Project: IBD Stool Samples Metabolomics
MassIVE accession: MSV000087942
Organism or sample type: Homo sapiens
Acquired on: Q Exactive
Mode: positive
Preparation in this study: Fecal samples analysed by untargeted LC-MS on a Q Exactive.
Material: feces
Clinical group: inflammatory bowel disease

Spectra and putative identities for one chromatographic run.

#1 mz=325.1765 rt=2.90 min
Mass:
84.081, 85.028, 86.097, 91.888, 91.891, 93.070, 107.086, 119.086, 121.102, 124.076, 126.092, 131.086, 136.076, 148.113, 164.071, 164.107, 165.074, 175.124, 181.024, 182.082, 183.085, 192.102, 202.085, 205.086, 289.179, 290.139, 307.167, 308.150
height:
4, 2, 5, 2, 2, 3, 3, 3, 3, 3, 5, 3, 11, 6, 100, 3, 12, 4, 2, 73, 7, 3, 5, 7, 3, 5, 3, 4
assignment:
-, -, C5H12N+, -, -, -, -, -, -, -, C7H12NO+, -, C8H10NO+, C10H14N+, C9H10NO2+, -, -, -, -, C9H12NO3+, -, -, -, C12H13O3+, -, C16H20NO4+ loss of H2O + NH3, -, -
Interpretation: Tentative composition C16H25N2O5+. Another ion of the same compound would help confirm this. Confidence 0.66.

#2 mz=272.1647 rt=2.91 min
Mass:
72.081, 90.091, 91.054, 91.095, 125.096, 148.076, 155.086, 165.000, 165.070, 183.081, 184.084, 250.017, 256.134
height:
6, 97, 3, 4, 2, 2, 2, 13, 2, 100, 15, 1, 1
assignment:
C4H10N+, C4H12NO+, -, -, -, -, -, -, -, C13H11O+ loss of C4H11NO, -, -, -
Interpretation: Likely formula C17H21NO2 ([M+H]+, ion C17H22NO2+). Confidence 0.95.
Possible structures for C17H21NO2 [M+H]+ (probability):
0.17 CN(C)CCOC(c1ccccc1)c1ccccc1O (in silico)
0.83 something else

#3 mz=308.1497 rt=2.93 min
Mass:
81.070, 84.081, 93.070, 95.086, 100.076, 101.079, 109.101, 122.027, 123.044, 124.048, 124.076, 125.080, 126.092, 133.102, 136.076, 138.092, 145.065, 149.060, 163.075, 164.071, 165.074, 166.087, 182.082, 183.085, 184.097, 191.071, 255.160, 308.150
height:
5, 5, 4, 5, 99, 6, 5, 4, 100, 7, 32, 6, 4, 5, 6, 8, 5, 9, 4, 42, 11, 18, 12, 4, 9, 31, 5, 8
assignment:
C6H9+, C5H10N+, -, C7H11+, C5H10NO+, -, C8H13+, -, C7H7O2+, -, C7H10NO+, -, C7H12NO+, C10H13+, C8H10NO+, C8H12NO+, C10H9O+, C9H9O2+, -, C9H10NO2+, -, C9H12NO2+, C9H12NO3+, -, C9H14NO3+, C11H11O3+, -, C16H22NO5+ precursor
Interpretation: The ion is C16H22NO5+. Confidence 0.98.

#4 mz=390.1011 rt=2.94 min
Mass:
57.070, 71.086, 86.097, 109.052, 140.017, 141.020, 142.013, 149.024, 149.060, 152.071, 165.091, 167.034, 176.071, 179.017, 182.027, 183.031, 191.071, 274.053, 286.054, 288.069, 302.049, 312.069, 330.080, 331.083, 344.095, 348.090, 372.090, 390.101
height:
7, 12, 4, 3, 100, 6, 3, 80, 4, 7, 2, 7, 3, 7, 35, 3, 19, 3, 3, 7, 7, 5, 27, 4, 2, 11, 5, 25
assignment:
C4H9+, C5H11+, -, -, C6H6NOS+, -, -, C8H5O3+, -, C8H10NO2+, -, C8H7O4+, -, C9H7O2S+, C8H8NO2S+, -, C11H11O3+, -, -, C15H14NO3S+, C15H12NO4S+ loss of C4H8O2, C17H14NO3S+ loss of C2H6O3, C17H16NO4S+ loss of C2H4O2, -, -, C17H18NO5S+ loss of C2H2O, C19H18NO5S+ loss of H2O, C19H20NO6S+ precursor
Interpretation: Likely formula C19H19NO6S ([M+H]+, ion C19H20NO6S+). Confidence 0.92.

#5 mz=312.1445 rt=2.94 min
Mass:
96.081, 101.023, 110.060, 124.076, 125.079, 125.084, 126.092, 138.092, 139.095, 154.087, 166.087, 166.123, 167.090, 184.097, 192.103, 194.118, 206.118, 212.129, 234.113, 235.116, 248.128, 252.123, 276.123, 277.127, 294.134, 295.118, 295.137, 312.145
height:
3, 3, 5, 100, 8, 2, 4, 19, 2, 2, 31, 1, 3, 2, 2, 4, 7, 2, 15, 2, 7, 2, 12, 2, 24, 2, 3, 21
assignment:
-, -, C6H8NO+, C7H10NO+, -, -, C7H12NO+, C8H12NO+, -, -, C9H12NO2+, -, -, -, -, C11H16NO2+, C12H16NO2+, -, C13H16NO3+ loss of C2H6O3, -, C14H18NO3+ loss of CH2O2 + H2O, -, C15H18NO4+ loss of 2 H2O, -, C15H20NO5+ loss of H2O, -, -, C15H22NO6+ precursor
Interpretation: The ion is C15H22NO6+. Confidence 0.99.

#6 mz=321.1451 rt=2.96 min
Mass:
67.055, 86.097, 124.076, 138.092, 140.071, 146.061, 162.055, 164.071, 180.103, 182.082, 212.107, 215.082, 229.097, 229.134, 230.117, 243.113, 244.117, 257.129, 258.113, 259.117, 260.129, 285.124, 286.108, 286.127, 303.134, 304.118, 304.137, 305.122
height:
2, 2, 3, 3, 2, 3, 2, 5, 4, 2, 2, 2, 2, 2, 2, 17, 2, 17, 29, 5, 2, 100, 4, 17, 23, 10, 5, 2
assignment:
-, -, -, -, -, -, -, C9H10NO2+, -, -, -, -, -, -, -, C14H15N2O2+ loss of C2H6O3, -, C15H17N2O2+ loss of CH2O2 + H2O, C15H16NO3+ loss of CH5NO2, -, -, C16H17N2O3+ loss of 2 H2O, -, -, C16H19N2O4+ loss of H2O, C16H18NO5+ loss of NH3, -, -
Interpretation: Likely formula C16H20N2O5 ([M+H]+, ion C16H21N2O5+). Confidence 0.89.

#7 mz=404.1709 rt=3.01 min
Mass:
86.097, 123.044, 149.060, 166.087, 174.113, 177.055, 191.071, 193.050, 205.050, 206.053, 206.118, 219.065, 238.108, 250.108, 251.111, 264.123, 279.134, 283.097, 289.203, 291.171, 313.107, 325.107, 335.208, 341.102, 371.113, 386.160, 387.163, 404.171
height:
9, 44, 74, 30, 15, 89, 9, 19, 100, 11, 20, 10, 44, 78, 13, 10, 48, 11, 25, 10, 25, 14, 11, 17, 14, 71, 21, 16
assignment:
C5H12N+, C7H7O2+, C9H9O2+, C9H12NO2+, C8H16NO3+, C10H9O3+, C11H11O3+, C10H9O4+, C11H9O4+, -, C12H16NO2+, C12H11O4+, C12H16NO4+, C13H16NO4+, -, C14H18NO4+, -, C17H15O4+, -, -, C18H17O5+ loss of C3H9NO2, C19H17O5+ loss of C2H9NO2, -, C19H17O6+ loss of C2H9NO, -, C21H24NO6+ loss of H2O, -, C21H26NO7+ precursor
Interpretation: The ion is C21H26NO7+. Confidence 0.99.

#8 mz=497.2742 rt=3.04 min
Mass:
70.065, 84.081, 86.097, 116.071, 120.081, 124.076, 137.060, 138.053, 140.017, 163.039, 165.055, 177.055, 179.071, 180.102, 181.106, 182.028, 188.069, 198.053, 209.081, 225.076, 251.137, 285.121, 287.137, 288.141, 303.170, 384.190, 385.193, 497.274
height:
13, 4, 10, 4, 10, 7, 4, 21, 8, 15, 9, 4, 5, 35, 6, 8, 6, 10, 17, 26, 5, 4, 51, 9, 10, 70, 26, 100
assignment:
C4H8N+, C5H10N+, C5H12N+, C5H10NO2+, C8H10N+, C7H10NO+, C8H9O2+, C5H9NNaO2+, -, C9H7O3+, C9H9O3+, C10H9O3+, C10H11O3+, C10H14NO2+, -, -, C9H11NNaO2+, C10H9NNaO2+, -, C11H13O5+, C11H20N2NaO3+, C14H18N2NaO3+, C14H20N2NaO3+, -, C17H23N2O3+, C19H27N3NaO4+, -, C25H38N4NaO5+ precursor
Interpretation: Likely formula C25H38N4O5 ([M+Na]+, ion C25H38N4NaO5+). Likely class: Polypeptides. Confidence 0.94.
Possible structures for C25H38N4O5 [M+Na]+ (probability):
0.07 CCC(C)C(NC(=O)C1CCCN1C(=O)C(Cc1ccccc1)NC(=O)C(N)C(C)C)C(=O)O (in silico)
0.06 CC(C)CC(NC(=O)C1CCCN1C(=O)C(Cc1ccccc1)NC(=O)C(N)C(C)C)C(=O)O (in silico)
0.87 something else

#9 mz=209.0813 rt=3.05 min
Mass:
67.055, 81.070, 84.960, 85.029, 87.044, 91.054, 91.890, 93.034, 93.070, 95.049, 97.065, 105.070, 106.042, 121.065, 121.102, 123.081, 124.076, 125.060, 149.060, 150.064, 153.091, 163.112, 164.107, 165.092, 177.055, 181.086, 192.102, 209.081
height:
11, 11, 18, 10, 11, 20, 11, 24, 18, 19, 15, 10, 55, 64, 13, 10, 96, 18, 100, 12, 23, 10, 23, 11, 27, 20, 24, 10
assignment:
C5H7+, C6H9+, -, C4H5O2+, C4H7O2+, C7H7+, -, C6H5O+, C7H9+, C6H7O+, C6H9O+, C8H9+, C7H6O+•, C8H9O+ loss of C3H4O3, C9H13+ loss of C2O4, C8H11O+ loss of C3H2O3, -, C7H9O2+ loss of C4H4O2, C9H9O2+ loss of C2H4O2, -, C9H13O2+ loss of C2O2, -, -, C10H13O2+ loss of CO2, C10H9O3+ loss of CH4O, C10H13O3+ loss of CO, -, C11H13O4+ precursor
Interpretation: The ion is C11H13O4+. Confidence 1.00.

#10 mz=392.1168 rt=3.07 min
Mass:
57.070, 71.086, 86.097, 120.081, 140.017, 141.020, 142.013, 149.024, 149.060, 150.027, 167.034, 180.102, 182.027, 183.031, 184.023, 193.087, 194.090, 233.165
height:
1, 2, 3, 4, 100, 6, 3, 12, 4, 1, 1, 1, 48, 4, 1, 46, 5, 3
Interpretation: No annotation.

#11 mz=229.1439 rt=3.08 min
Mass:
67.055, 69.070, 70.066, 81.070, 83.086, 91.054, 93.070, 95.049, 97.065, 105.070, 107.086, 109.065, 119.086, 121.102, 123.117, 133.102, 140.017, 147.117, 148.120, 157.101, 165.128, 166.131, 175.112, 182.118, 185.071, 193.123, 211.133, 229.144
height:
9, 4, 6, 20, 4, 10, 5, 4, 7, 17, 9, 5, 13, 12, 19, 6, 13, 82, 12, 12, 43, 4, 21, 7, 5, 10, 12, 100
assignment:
C5H7+, C5H9+, -, C6H9+, C6H11+, C7H7+, C7H9+, C6H7O+, C6H9O+, C8H9+, C8H11+, C7H9O+, C9H11+, C9H13+, C9H15+, C10H13+ loss of C2H8O4, -, C11H15+ loss of CH6O4, -, C12H13+ loss of H8O4, C11H17O+ loss of CH2O2 + H2O, -, C12H15O+ loss of 3 H2O, -, -, C12H17O2+ loss of 2 H2O, -, C12H21O4+ precursor
Interpretation: Tentative: FA 12:2;O2 (C12H20O4, [M+H]+).

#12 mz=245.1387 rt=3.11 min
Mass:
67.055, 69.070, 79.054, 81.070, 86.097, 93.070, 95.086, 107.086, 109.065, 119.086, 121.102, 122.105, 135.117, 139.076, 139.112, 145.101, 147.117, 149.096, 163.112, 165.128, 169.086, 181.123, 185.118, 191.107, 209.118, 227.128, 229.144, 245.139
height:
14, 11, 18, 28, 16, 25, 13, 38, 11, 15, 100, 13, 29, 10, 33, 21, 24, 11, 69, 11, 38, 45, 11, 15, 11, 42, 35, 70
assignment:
C5H7+, C5H9+, C6H7+, C6H9+, -, C7H9+, C7H11+, C8H11+, C7H9O+, C9H11+, C9H13+, -, C10H15+, C8H11O2+, C9H15O+, C11H13+, C11H15+ loss of CH6O5, C10H13O+ loss of C2H8O4, C11H15O+ loss of CH6O4, C11H17O+ loss of CH4O4, C9H13O3+ loss of C3H8O2, C11H17O2+ loss of CH2O2 + H2O, C10H17O3+ loss of C2H4O2, C12H15O2+ loss of 3 H2O, C12H17O3+ loss of 2 H2O, C12H19O4+ loss of H2O, -, C12H21O5+ precursor
Interpretation: Formula only (level 4): C12H20O5, [M+H]+.

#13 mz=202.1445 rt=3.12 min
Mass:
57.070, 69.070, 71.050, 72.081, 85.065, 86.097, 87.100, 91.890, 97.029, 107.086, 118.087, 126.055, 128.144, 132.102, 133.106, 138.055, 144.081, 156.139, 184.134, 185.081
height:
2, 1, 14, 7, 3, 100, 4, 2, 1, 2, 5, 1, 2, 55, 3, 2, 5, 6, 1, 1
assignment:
-, -, C4H7O+, C4H10N+, -, C5H12N+, -, -, -, -, C5H12NO2+ loss of C5H8O, -, -, C6H14NO2+ loss of C4H6O, -, -, -, C9H18NO+ loss of CH2O2, -, -
Interpretation: Likely formula C10H19NO3 ([M+H]+, ion C10H20NO3+). Likely class: Carboxylic acids and derivatives. Confidence 0.98.

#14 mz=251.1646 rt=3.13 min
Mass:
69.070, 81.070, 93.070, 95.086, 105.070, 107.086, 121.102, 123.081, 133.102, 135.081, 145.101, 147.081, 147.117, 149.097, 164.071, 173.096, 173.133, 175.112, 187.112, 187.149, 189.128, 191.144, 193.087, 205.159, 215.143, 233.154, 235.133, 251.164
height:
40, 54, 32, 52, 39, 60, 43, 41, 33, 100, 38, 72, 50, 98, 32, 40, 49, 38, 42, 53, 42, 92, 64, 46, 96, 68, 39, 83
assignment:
C5H9+, C6H9+, C7H9+, C7H11+, C8H9+, C8H11+, C9H13+, C8H11O+, C10H13+, C9H11O+, C11H13+, C10H11O+, C11H15+, C10H13O+, -, C12H13O+ loss of C3H10O2, C13H17+ loss of C2H6O3, C12H15O+ loss of C3H8O2, C13H15O+ loss of C2H8O2, -, C13H17O+ loss of C2H6O2, C13H19O+ loss of C2H4O2, -, C14H21O+ loss of CH2O2, C15H19O+ loss of 2 H2O, C15H21O2+ loss of H2O, -, C15H23O3+ precursor
Interpretation: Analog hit: 5-hydroxyculmorin | CC1(C)C(O)CCC2(C)C3C(O)CC2(C)C(O)C31 | [M+H-H2O]+ | delta +13.9793 | +O -H2. Ion formula C15H23O3+. Treat the relationship as a lead only.

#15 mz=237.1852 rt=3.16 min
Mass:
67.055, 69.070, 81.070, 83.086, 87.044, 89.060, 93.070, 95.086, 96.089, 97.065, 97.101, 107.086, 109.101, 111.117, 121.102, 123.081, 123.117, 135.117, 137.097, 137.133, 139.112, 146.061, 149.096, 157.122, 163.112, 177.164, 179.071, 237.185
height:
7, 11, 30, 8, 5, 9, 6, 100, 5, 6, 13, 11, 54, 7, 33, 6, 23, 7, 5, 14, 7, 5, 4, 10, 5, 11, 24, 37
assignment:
C5H7+, C5H9+, C6H9+, C6H11+, C4H7O2+, -, C7H9+, C7H11+, -, C6H9O+, C7H13+, C8H11+, C8H13+, C8H15+, C9H13+, C8H11O+, C9H15+, C10H15+, C9H13O+, C10H17+, C9H15O+ loss of C6H10O, -, C10H13O+ loss of C5H12O, C9H17O2+ loss of C6H8, C11H15O+ loss of C4H10O, C13H21+ loss of C2H4O2, -, C15H25O2+ precursor
Interpretation: Likely formula C15H24O2 ([M+H]+, ion C15H25O2+). Confidence 0.86.

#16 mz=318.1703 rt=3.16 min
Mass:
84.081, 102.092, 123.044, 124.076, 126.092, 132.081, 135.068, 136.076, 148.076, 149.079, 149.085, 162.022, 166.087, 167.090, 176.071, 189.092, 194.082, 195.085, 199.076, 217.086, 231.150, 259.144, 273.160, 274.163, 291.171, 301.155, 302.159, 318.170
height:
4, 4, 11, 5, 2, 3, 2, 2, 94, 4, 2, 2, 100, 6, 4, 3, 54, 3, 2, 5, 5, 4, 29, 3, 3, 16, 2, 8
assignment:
-, C5H12NO+, C7H7O2+, C7H10NO+, -, -, -, -, C9H10NO+, -, -, -, C9H12NO2+, -, C10H10NO2+, -, C10H12NO3+, -, -, C13H13O3+, -, -, -, -, -, -, -, C18H24NO4+ precursor
Interpretation: The ion is C18H24NO4+. Confidence 0.98.

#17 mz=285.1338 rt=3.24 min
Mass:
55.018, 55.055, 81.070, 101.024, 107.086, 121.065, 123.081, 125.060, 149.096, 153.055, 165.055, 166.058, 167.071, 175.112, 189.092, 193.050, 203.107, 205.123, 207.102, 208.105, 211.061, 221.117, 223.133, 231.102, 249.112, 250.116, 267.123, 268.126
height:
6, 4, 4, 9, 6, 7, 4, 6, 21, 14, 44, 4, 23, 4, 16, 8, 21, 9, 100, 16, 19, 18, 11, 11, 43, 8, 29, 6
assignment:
C3H3O+, C4H7+, -, C4H5O3+, C8H11+, C8H9O+, C8H11O+, C7H9O2+, C10H13O+, C8H9O3+, C9H9O3+, -, C9H11O3+, -, C12H13O2+ loss of C2H8O4, -, C13H15O2+ loss of CH6O4, C13H17O2+ loss of CH4O4, C12H15O3+ loss of C2H6O3, -, C10H11O5+ loss of C4H10O, C13H17O3+ loss of CH2O2 + H2O, C13H19O3+ loss of CH2O3, C14H15O3+ loss of 3 H2O, C14H17O4+ loss of 2 H2O, -, C14H19O5+ loss of H2O, -
Interpretation: Likely formula C14H20O6 ([M+H]+, ion C14H21O6+). Confidence 0.97.
Possible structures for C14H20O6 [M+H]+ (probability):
0.21 Cc1c(CCCC(C)O)oc(CCC(=O)O)c1C(=O)O
0.79 something else

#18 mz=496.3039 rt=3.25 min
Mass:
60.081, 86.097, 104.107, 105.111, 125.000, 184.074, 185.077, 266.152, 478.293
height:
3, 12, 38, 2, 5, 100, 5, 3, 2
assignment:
-, C5H12N+, C5H14NO+, -, C2H6O4P+, C5H15NO4P+, -, -, -
Interpretation: [M+H]+ of PC 15:0, C23H46NO8P. Confidence 0.94.

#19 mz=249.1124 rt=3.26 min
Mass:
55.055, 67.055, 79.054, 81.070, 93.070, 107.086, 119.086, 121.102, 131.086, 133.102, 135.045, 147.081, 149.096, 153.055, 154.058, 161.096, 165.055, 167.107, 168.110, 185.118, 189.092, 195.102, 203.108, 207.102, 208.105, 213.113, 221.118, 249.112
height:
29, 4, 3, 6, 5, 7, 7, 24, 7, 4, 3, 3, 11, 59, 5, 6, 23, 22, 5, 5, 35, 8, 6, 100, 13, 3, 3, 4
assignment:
C4H7+, C5H7+, -, C6H9+, C7H9+, C8H11+, C9H11+, C9H13+, C10H11+, -, -, -, C10H13O+, C8H9O3+ loss of C6H8O, -, C11H13O+ loss of C3H4O3, C9H9O3+ loss of C5H8O, C10H15O2+ loss of C4H2O2, -, -, C12H13O2+ loss of C2H4O2, C11H15O3+ loss of C3H2O, C13H15O2+ loss of CH2O2, C12H15O3+ loss of C2H2O, -, -, -, C14H17O4+ precursor
Interpretation: The ion is C14H17O4+. Confidence 1.00.

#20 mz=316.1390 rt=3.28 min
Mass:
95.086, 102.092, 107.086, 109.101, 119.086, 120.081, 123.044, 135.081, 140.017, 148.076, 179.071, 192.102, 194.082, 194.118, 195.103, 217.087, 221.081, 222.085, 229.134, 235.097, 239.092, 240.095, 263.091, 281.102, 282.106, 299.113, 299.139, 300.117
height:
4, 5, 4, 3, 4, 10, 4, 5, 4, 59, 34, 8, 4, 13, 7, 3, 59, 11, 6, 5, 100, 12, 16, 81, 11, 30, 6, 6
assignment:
-, -, C8H11+, -, C9H11+, -, C7H7O2+, C9H11O+, -, -, C10H11O3+, C11H14NO2+, -, C11H16NO2+, C11H15O3+, -, C12H13O4+ loss of C2H9NO3, -, -, C13H15O4+ loss of CH7NO3, C12H15O5+ loss of C2H7NO2, -, C14H15O5+ loss of 2 H2O + NH3, C14H17O6+ loss of H2O + NH3, -, C14H19O7+ loss of NH3, -, -
Interpretation: The ion is C14H22NO7+. Confidence 1.00.
